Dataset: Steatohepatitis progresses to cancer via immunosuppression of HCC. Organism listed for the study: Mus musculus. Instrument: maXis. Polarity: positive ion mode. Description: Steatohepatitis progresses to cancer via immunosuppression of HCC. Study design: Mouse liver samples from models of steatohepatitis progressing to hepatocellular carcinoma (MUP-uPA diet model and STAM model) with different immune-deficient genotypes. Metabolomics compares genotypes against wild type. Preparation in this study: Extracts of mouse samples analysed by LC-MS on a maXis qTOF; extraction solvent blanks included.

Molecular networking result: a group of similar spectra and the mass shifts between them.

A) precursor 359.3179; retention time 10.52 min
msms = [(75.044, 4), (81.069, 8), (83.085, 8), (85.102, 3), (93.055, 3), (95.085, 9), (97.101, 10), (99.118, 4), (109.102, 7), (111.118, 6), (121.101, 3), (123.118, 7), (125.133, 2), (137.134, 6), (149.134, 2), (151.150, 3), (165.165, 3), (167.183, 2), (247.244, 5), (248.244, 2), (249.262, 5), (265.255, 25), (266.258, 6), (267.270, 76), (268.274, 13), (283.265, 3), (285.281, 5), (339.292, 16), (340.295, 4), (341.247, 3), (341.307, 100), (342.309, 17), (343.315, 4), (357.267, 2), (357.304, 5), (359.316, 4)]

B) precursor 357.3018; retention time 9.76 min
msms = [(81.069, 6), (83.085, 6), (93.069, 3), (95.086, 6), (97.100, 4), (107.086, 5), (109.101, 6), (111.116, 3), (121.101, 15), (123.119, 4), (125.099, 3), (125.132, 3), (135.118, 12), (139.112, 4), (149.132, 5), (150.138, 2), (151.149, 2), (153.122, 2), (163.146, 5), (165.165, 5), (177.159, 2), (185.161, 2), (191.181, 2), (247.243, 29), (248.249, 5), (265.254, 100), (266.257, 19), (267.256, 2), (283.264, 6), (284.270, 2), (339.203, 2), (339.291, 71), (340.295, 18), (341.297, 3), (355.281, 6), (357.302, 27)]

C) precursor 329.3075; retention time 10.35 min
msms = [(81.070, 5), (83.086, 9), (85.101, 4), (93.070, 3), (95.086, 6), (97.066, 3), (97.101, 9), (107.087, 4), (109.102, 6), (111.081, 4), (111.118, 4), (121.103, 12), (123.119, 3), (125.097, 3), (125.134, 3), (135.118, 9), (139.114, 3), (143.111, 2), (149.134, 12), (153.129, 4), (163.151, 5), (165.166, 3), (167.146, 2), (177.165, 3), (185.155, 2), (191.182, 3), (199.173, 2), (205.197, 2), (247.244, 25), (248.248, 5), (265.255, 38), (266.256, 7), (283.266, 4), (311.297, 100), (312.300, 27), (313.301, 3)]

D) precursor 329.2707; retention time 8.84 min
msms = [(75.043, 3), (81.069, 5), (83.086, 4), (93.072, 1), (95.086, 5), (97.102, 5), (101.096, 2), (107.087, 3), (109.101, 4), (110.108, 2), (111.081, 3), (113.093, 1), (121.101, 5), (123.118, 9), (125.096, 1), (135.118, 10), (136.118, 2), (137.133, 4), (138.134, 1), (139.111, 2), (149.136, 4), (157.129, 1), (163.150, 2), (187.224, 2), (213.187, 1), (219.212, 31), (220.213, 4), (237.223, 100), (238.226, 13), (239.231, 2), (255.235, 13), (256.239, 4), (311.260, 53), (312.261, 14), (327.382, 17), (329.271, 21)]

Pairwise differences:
D to B: +28.031, +C2H4
C to B: +27.994, +CO
B to A: +2.016, +H2

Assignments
B: Peaks explained: 339.291 C21H39O3+, 265.254 C18H33O+, 247.243 C18H31+. [M+H]+ of MG 18:1, C21H40O4; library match, given at the level the spectrum supports.
D: Composition C19H37O4+; not identified further.
C: Ion C20H41O3+, likely [M+H]+ of C20H40O3; structure open.
A: Composition C21H43O4+; not identified further.
